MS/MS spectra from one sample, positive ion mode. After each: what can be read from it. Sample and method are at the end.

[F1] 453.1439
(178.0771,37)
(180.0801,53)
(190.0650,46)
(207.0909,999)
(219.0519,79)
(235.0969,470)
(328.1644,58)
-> Likely formula C22H21ClN6O3 ([M+H]+, ion C22H22ClN6O3+). RT = 5.6 min.
Chance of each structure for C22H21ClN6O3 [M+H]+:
- CC(O)CCc1nc(Cl)c(C(=O)O)n1Cc1ccc(-c2ccccc2-c2nn[nH]n2)cc1 (in silico) 0.09
- CCCC(O)c1nc(Cl)c(C(=O)O)n1Cc1ccc(-c2ccccc2-c2nn[nH]n2)cc1 (in silico) 0.03
- not listed 0.88
Annotated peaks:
- 235.0969 = C14H11N4+
- 219.0519 = C8H12ClN2O3+
- 207.0909 = C14H11N2+
- 190.0650 = C14H8N+
- 180.0801 = C13H10N+

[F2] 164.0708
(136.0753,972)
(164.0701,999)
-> Composition C9H10NO2+; not identified further. RT = 4.9 min.
Annotated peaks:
- 164.0701 = C9H10NO2+ (precursor)
- 136.0753 = C8H10NO+ (loss of CO)

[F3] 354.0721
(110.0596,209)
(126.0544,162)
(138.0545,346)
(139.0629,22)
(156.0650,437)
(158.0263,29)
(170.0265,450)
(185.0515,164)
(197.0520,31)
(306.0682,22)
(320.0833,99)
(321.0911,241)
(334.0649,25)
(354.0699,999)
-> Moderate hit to 4'-O-Demethyl pantoprazole sulfide, COc1c(CSc2nc3ccc(OC(F)F)cc3[nH]2)[nH]ccc1=O; C15H13F2N3O3S as [M+H]+. The formula is firmer than the structure. RT = 5.5 min.
Annotated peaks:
- 354.0699 = C15H14F2N3O3S+ (precursor)
- 321.0911 = C15H13F2N3O3+•
- 320.0833 = C15H12F2N3O3+ (loss of H2S)
- 185.0515 = C8H7F2N2O+ (loss of C7H7NO2S)
- 138.0545 = C7H8NO2+
- 126.0544 = C6H8NO2+
- 110.0596 = C6H8NO+

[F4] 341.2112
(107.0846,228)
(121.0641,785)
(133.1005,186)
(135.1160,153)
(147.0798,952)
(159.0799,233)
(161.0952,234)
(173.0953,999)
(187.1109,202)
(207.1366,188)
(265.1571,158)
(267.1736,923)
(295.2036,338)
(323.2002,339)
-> Composition C22H29O3+; not identified further. RT = 6.8 min.
Annotated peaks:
- 323.2002 = C22H27O2+ (loss of H2O)
- 295.2036 = C21H27O+ (loss of CH2O2)
- 267.1736 = C19H23O+ (loss of C3H6O2)
- 265.1571 = C19H21O+ (loss of C3H8O2)
- 207.1366 = C13H19O2+ (loss of C9H10O)
- 187.1109 = C13H15O+ (loss of C9H14O2)
- 173.0953 = C12H13O+ (loss of C10H16O2)
- 161.0952 = C11H13O+ (loss of C11H16O2)
- 159.0799 = C11H11O+ (loss of C11H18O2)
- 147.0798 = C10H11O+ (loss of C12H18O2)
- 135.1160 = C10H15+
- 133.1005 = C10H13+
- 121.0641 = C8H9O+
- 107.0846 = C8H11+

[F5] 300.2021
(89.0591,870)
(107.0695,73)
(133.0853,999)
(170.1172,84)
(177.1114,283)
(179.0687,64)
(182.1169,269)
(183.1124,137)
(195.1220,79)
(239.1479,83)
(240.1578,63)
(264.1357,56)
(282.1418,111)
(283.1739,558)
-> Composition C12H30NO7+; not identified further. RT = 2.6 min.
Annotated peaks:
- 283.1739 = C12H27O7+ (loss of NH3)
- 239.1479 = C10H23O6+ (loss of C2H7NO)
- 195.1220 = C8H19O5+ (loss of C4H11NO2)
- 182.1169 = C10H16NO2+ (loss of C2H14O5)
- 170.1172 = C9H16NO2+ (loss of C3H14O5)
- 133.0853 = C6H13O3+ (loss of C6H17NO4)
- 107.0695 = C4H11O3+ (loss of C8H19NO4)
- 89.0591 = C4H9O2+

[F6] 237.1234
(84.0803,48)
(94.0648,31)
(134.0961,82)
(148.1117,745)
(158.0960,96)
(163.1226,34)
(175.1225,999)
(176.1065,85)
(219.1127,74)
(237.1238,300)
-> Composition C12H17N2O3+; not identified further. RT = 3.2 min.
Chance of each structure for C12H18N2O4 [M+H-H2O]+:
- pyrraline, NC(CCCCn1c(C=O)ccc1CO)C(=O)O 0.25
- not listed 0.75
Annotated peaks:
- 237.1238 = C12H17N2O3+ (precursor)
- 219.1127 = C12H15N2O2+ (loss of H2O)
- 176.1065 = C11H14NO+ (loss of CH3NO2)
- 175.1225 = C11H15N2+ (loss of CH2O3)
- 158.0960 = C11H12N+ (loss of CH5NO3)
- 148.1117 = C10H14N+ (loss of C2H3NO3)
- 134.0961 = C9H12N+ (loss of C3H5NO3)
- 84.0803 = C5H10N+ (loss of C7H7NO3)

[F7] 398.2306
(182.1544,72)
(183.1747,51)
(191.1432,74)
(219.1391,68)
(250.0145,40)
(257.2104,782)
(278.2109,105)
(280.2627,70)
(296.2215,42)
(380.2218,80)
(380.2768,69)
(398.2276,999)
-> [M+H]+ of LPE 12:0, C17H36NO7P (rule-based lipid annotation). Branching and the place of the chain on the backbone are not determined. RT = 7.5 min.
Annotated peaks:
- 398.2276 = C17H37NO7P+ (precursor)
- 296.2215 = C17H30NO3+ (loss of H7O4P)
- 257.2104 = C15H29O3+ (loss of C2H8NO4P)
- 191.1432 = C13H19O+

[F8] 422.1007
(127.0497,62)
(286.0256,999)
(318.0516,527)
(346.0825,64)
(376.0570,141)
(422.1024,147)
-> C20H20ClNO7, seen as [M+H]+. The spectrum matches O-Des[2-aminoethyl]-O-carboxymethyl dehydroamlodipine, c1ccc(-c2c(C(=O)OC)c(C)nc(COCC(=O)O)c2C(=O)OCC)c(Cl)c1 (MSI level 2). RT = 7.4 min.
Annotated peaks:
- 422.1024 = C20H21ClNO7+ (precursor)
- 376.0570 = C18H15ClNO6+ (loss of C2H6O)
- 346.0825 = C18H17ClNO4+ (piece *Cc1nc(C)c(C(=O)OC)c(-c2ccccc2Cl)c1C(=O)OCC)
- 318.0516 = C16H13ClNO4+ (loss of C4H8O3)
- 286.0256 = C15H9ClNO3+ (loss of C5H12O4)

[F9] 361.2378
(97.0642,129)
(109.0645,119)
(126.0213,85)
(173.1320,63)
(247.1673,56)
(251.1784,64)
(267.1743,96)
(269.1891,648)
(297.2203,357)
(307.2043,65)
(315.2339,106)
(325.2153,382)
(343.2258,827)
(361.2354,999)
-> Likely formula C22H32O4 ([M+H]+, ion C22H33O4+). Class: Steroids and steroid derivatives. RT = 7.1 min.
Chance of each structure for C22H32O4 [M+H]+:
- 9alpha-hydroxy-3-oxo-23,24-bisnorchol-4-en-22-oate, CC(C(=O)O)C1CCC2C3CCC4=CC(=O)CCC4(C)C3(O)CCC12C 0.10
- CC(C(=O)O)C1CC2=CC(=O)CCC2(C)C2CCC3(C)C(O)CCC3C12 0.03
- not listed 0.87
Annotated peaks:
- 361.2354 = C22H33O4+ (precursor)
- 343.2258 = C22H31O3+ (loss of H2O)
- 325.2153 = C22H29O2+ (loss of 2 H2O)
- 307.2043 = C22H27O+ (loss of 3 H2O)
- 297.2203 = C21H29O+ (loss of CH2O2 + H2O)
- 269.1891 = C19H25O+ (loss of C3H8O3)
- 251.1784 = C19H23+ (loss of C3H10O4)
- 247.1673 = C16H23O2+ (loss of C6H10O2)
- 173.1320 = C13H17+ (loss of C9H16O4)
- 109.0645 = C7H9O+
- 97.0642 = C6H9O+

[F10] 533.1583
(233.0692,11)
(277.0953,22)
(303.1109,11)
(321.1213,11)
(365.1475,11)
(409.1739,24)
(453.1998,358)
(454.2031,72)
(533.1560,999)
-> No annotation. RT = 3.1 min

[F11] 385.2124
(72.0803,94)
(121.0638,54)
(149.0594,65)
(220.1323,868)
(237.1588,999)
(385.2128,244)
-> Composition C22H29N2O4+; not identified further. RT = 5.0 min.
Annotated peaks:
- 385.2128 = C22H29N2O4+ (precursor)
- 237.1588 = C13H21N2O2+ (loss of C9H8O2)
- 220.1323 = C13H18NO2+ (loss of C9H11NO2)
- 149.0594 = C9H9O2+
- 121.0638 = C8H9O+
- 72.0803 = C4H10N+

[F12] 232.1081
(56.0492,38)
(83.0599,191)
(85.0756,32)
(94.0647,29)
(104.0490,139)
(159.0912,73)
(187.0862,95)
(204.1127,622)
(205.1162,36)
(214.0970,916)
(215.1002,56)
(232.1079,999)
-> Neutral formula C12H13N3O2 ([M+H]+); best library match 4-Formylaminoantipyrine, SMILES Cc1c(NC=O)c(=O)n(-c2ccccc2)n1C. RT = 2.9 min.
Annotated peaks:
- 232.1079 = C12H14N3O2+ (precursor)
- 214.0970 = C12H12N3O+ (loss of H2O)
- 204.1127 = C11H14N3O+ (loss of CO)
- 187.0862 = C11H11N2O+ (loss of CH3NO)
- 159.0912 = C10H11N2+ (loss of C2H3NO2)
- 104.0490 = C7H6N+ (loss of C5H8N2O2)
- 94.0647 = C6H8N+ (loss of C6H6N2O2)
- 85.0756 = C4H9N2+ (loss of C8H5NO2)
- 83.0599 = C4H7N2+ (loss of C8H7NO2)
- 56.0492 = C3H6N+ (loss of C9H8N2O2)

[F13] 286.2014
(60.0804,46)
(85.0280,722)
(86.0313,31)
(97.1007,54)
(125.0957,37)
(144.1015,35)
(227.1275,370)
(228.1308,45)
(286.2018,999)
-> CAR 8:1, C15H27NO4, [M+H]+ (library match). RT = 5.6 min.
Annotated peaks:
- 286.2018 = C15H28NO4+ (precursor)
- 227.1275 = C12H19O4+ (loss of C3H9N)
- 144.1015 = C7H14NO2+ (loss of C8H14O2)
- 125.0957 = C8H13O+ (loss of C7H15NO3)
- 97.1007 = C7H13+ (loss of C8H15NO4)
- 85.0280 = C4H5O2+

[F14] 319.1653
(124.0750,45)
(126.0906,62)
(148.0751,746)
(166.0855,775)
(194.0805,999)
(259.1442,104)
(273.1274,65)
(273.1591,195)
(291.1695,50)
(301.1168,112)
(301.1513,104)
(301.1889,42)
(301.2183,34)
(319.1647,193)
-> Composition C17H23N2O4+; not identified further. RT = 5.2 min.
Annotated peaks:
- 319.1647 = C17H23N2O4+ (precursor)
- 291.1695 = C16H23N2O3+ (loss of CO)
- 273.1591 = C16H21N2O2+ (loss of CH2O2)
- 194.0805 = C10H12NO3+ (loss of C7H11NO)
- 166.0855 = C9H12NO2+ (loss of C8H11NO2)
- 148.0751 = C9H10NO+ (loss of C8H13NO3)
- 126.0906 = C7H12NO+ (loss of C10H11NO3)
- 124.0750 = C7H10NO+ (loss of C10H13NO3)

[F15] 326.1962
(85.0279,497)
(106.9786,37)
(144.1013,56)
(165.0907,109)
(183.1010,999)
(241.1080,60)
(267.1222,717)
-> CAR 10:3;O, C17H27NO5, [M+H]+; acylcarnitine by its class-specific fragments. RT = 7.1 min.
Annotated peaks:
- 267.1222 = C14H19O5+ (loss of C3H9N)
- 183.1010 = C10H15O3+ (loss of C7H13NO2)
- 165.0907 = C10H13O2+ (loss of C7H15NO3)
- 144.1013 = C7H14NO2+ (loss of C10H14O3)
- 85.0279 = C4H5O2+

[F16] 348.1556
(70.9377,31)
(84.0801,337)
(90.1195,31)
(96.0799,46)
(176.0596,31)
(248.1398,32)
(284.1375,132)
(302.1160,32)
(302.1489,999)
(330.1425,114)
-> Likely formula C17H21N3O5 ([M+H]+, ion C17H22N3O5+). RT = 2.4 min.
Annotated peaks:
- 330.1425 = C17H20N3O4+ (loss of H2O)
- 302.1489 = C16H20N3O3+ (loss of CH2O2)
- 284.1375 = C16H18N3O2+ (loss of CH2O2 + H2O)
- 96.0799 = C6H10N+
- 84.0801 = C5H10N+

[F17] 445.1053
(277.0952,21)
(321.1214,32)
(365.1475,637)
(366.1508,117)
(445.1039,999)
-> No annotation. RT = 2.5 min

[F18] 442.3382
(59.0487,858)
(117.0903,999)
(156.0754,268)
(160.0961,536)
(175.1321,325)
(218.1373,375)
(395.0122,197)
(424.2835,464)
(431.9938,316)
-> Composition C21H48NO8+; not identified further. RT = 6.4 min.
Annotated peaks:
- 218.1373 = C10H20NO4+
- 175.1321 = C9H19O3+
- 160.0961 = C7H14NO3+
- 117.0903 = C6H13O2+
- 59.0487 = C3H7O+

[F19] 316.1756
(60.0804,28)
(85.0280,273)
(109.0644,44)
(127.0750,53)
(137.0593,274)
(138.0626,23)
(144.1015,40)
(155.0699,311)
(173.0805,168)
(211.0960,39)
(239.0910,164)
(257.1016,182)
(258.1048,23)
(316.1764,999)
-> acylcarnitine; CAR 8:2;O2; C15H25NO6; [M+H]+. RT = 2.6 min.
Annotated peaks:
- 316.1764 = C15H26NO6+ (precursor)
- 257.1016 = C12H17O6+ (loss of C3H9N)
- 239.0910 = C12H15O5+ (loss of C3H11NO)
- 211.0960 = C11H15O4+ (loss of C4H11NO2)
- 173.0805 = C8H13O4+ (loss of C7H13NO2)
- 155.0699 = C8H11O3+ (loss of C7H15NO3)
- 144.1015 = C7H14NO2+ (loss of C8H12O4)
- 137.0593 = C8H9O2+ (loss of C7H17NO4)
- 127.0750 = C7H11O2+ (loss of C8H15NO4)
- 109.0644 = C7H9O+
- 85.0280 = C4H5O2+
- 60.0804 = C3H10N+

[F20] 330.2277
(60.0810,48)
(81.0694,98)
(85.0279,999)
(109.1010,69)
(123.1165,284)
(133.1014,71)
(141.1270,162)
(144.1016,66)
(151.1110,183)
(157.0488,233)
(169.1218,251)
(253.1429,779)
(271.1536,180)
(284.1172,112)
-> CAR 10:1;O, C17H31NO5, [M+H]+; acylcarnitine by its class-specific fragments. RT = 5.5 min.
Annotated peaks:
- 271.1536 = C14H23O5+ (loss of C3H9N)
- 253.1429 = C14H21O4+ (loss of C3H11NO)
- 169.1218 = C10H17O2+ (loss of C7H15NO3)
- 157.0488 = C7H9O4+ (loss of C10H23NO)
- 151.1110 = C10H15O+ (loss of C7H17NO4)
- 144.1016 = C7H14NO2+ (loss of C10H18O3)
- 141.1270 = C9H17O+ (loss of C8H15NO4)
- 133.1014 = C10H13+ (loss of C7H19NO5)
- 123.1165 = C9H15+
- 109.1010 = C8H13+
- 85.0279 = C4H5O2+
- 81.0694 = C6H9+
- 60.0810 = C3H10N+

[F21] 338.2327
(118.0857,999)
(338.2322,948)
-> Composition C19H32NO4+; not identified further. RT = 6.5 min.
Chance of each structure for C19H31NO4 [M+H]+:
- C=C1CCCC2(C)CC3OC(=O)C(CNC(C)(CO)CO)C3CC12 0.43
- CC1CCCC2(C)CC3OC(=O)C(CNC(C)(CO)CO)C3C=C12 0.15
- OCCN(CCO)CC(O)COc1ccccc1C1CCCCC1 0.06
- not listed 0.36
Annotated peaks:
- 338.2322 = C19H32NO4+ (precursor)
- 118.0857 = C5H12NO2+

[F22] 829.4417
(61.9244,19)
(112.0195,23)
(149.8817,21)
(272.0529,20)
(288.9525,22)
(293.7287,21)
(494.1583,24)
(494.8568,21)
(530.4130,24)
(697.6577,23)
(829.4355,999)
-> No confident match or formula. RT = 4.6 min

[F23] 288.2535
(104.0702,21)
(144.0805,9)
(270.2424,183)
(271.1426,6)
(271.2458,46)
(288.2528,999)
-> Likely formula C16H33NO3 ([M+H]+, ion C16H34NO3+). RT = 5.2 min.
Chance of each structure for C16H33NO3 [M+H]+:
- carboxymethyl-(2-hydroxydodecyl)-dimethylazanium, CCCCCCCCCCC(O)C[N+](C)(C)CC(=O)[O-] 0.10
- 3-hydroxy-N-(2-hydroxyethyl)tetradecanamide, CCCCCCCCCCCC(O)CC(=O)NCCO (in silico) 0.04
- 3-[2-hydroxydodecyl(methyl)amino]propanoic acid, CCCCCCCCCCC(O)CN(C)CCC(=O)O 0.04
- not listed 0.82
Annotated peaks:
- 288.2528 = C16H34NO3+ (precursor)
- 270.2424 = C16H32NO2+ (loss of H2O)
- 104.0702 = C4H10NO2+ (loss of C12H24O)

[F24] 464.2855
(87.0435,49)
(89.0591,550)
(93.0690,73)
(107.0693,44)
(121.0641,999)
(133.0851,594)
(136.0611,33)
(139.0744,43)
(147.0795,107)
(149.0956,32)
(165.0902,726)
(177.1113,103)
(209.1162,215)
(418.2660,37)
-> Composition C22H42NO9+; not identified further. RT = 6.1 min.
Annotated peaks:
- 209.1162 = C12H17O3+
- 177.1113 = C8H17O4+
- 165.0902 = C10H13O2+
- 147.0795 = C10H11O+
- 139.0744 = C8H11O2+
- 133.0851 = C6H13O3+
- 121.0641 = C8H9O+
- 107.0693 = C4H11O3+
- 93.0690 = C7H9+
- 89.0591 = C4H9O2+
- 87.0435 = C4H7O2+

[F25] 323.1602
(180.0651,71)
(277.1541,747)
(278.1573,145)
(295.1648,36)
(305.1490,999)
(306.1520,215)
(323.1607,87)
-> Likely formula C16H22N2O5 ([M+H]+, ion C16H23N2O5+). RT = 5.3 min.
Annotated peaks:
- 323.1607 = C16H23N2O5+ (precursor)
- 305.1490 = C16H21N2O4+ (loss of H2O)
- 277.1541 = C15H21N2O3+ (loss of CH2O2)
- 180.0651 = C9H10NO3+ (loss of C7H13NO2)

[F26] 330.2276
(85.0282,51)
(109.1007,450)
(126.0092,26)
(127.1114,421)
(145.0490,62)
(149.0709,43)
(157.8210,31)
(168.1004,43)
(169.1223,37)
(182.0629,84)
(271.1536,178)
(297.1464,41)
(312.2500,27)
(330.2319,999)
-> Composition C17H32NO5+; not identified further. RT = 5.9 min.
Annotated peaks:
- 271.1536 = C14H23O5+ (loss of C3H9N)
- 169.1223 = C10H17O2+ (loss of C7H15NO3)
- 168.1004 = C9H14NO2+ (loss of C8H18O3)
- 145.0490 = C6H9O4+ (loss of C11H23NO)
- 127.1114 = C8H15O+
- 109.1007 = C8H13+
- 85.0282 = C4H5O2+

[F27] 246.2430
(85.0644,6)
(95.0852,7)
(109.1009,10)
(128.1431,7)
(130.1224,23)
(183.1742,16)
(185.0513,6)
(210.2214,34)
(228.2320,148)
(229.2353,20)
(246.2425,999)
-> Composition C14H32NO2+; not identified further. RT = 4.9 min.
Annotated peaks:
- 246.2425 = C14H32NO2+ (precursor)
- 228.2320 = C14H30NO+ (loss of H2O)
- 210.2214 = C14H28N+ (loss of 2 H2O)
- 183.1742 = C12H23O+ (loss of C2H9NO)
- 130.1224 = C7H16NO+ (loss of C7H16O)
- 128.1431 = C8H18N+ (loss of C6H14O2)
- 109.1009 = C8H13+ (loss of C6H19NO2)
- 95.0852 = C7H11+ (loss of C7H21NO2)
- 85.0644 = C5H9O+ (loss of C9H23NO)

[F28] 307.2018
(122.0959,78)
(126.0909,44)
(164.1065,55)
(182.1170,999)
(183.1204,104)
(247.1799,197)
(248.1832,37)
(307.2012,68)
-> Likely formula C17H26N2O3 ([M+H]+, ion C17H27N2O3+). RT = 6.0 min.
Annotated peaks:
- 307.2012 = C17H27N2O3+ (precursor)
- 247.1799 = C15H23N2O+ (loss of C2H4O2)
- 182.1170 = C10H16NO2+ (loss of C7H11NO)
- 164.1065 = C10H14NO+ (loss of C7H13NO2)
- 126.0909 = C7H12NO+ (loss of C10H15NO2)
- 122.0959 = C8H12N+ (loss of C9H15NO3)

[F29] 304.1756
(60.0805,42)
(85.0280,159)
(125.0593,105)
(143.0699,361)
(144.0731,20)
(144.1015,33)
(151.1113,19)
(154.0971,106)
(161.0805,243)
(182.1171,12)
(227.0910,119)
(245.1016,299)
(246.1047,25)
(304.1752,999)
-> Level 3: CAR 7:1;O2 | C14H25NO6 | [M+H]+. The places of the oxygens and of any double bond are not determined. RT = 2.4 min.
Annotated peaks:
- 304.1752 = C14H26NO6+ (precursor)
- 245.1016 = C11H17O6+ (loss of C3H9N)
- 227.0910 = C11H15O5+ (loss of C3H11NO)
- 161.0805 = C7H13O4+ (loss of C7H13NO2)
- 151.1113 = C10H15O+ (loss of C4H11NO5)
- 144.1015 = C7H14NO2+ (loss of C7H12O4)
- 143.0699 = C7H11O3+ (loss of C7H15NO3)
- 125.0593 = C7H9O2+ (loss of C7H17NO4)
- 85.0280 = C4H5O2+
- 60.0805 = C3H10N+

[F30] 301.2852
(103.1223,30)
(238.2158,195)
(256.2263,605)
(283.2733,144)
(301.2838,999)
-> Likely formula C17H36N2O2 ([M+H]+, ion C17H37N2O2+). RT = 6.8 min.
Annotated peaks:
- 301.2838 = C17H37N2O2+ (precursor)
- 283.2733 = C17H35N2O+ (loss of H2O)
- 256.2263 = C15H30NO2+ (loss of C2H7N)
- 238.2158 = C15H28NO+ (loss of C2H9NO)
- 103.1223 = C5H15N2+ (loss of C12H22O2)

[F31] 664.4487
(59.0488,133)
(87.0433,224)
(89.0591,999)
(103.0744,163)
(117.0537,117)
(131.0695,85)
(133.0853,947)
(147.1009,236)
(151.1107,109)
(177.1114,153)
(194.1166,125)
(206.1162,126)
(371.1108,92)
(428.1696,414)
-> Likely formula C30H62O14 ([M+NH4]+, ion C30H66NO14+). Class: Organooxygen compounds. RT = 5.5 min.
Annotated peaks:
- 206.1162 = C12H16NO2+
- 194.1166 = C11H16NO2+
- 177.1114 = C8H17O4+
- 151.1107 = C10H15O+
- 147.1009 = C7H15O3+
- 133.0853 = C6H13O3+
- 131.0695 = C6H11O3+
- 117.0537 = C5H9O3+
- 103.0744 = C5H11O2+
- 89.0591 = C4H9O2+
- 87.0433 = C4H7O2+
- 59.0488 = C3H7O+

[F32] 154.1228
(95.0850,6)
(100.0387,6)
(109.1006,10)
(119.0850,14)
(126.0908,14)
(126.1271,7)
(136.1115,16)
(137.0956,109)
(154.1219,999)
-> Composition C9H16NO+; not identified further. RT = 2.5 min.
Annotated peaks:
- 154.1219 = C9H16NO+ (precursor)
- 137.0956 = C9H13O+ (loss of NH3)
- 136.1115 = C9H14N+ (loss of H2O)
- 126.1271 = C8H16N+ (loss of CO)
- 126.0908 = C7H12NO+ (loss of C2H4)
- 119.0850 = C9H11+ (loss of H2O + NH3)
- 109.1006 = C8H13+ (loss of CH3NO)
- 95.0850 = C7H11+ (loss of C2H5NO)

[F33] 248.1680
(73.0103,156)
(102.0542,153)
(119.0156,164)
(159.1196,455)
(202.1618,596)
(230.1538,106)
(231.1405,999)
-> Likely formula C12H25NO2S ([M+H]+, ion C12H26NO2S+). RT = 7.3 min.
Annotated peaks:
- 231.1405 = C12H23O2S+ (loss of NH3)
- 202.1618 = C11H24NS+ (loss of CH2O2)
- 159.1196 = C9H19S+ (loss of C3H7NO2)
- 119.0156 = C4H7O2S+ (loss of C8H19N)
- 102.0542 = C4H8NO2+ (loss of C8H18S)
- 73.0103 = C3H5S+ (loss of C9H21NO2)

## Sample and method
Source given for the study: environmental samples
Instrument: LTQ Orbitrap Elite
Study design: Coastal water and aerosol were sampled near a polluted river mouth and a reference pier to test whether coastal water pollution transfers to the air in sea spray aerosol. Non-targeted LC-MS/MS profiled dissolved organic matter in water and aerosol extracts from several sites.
Extract: PPL solid-phase extraction
Setting: river water (Tijuana River)
Site: Tijuana River
Material: seawater or river water
Latitude and longitude as deposited: 32.55 N, 117.08 W
Method: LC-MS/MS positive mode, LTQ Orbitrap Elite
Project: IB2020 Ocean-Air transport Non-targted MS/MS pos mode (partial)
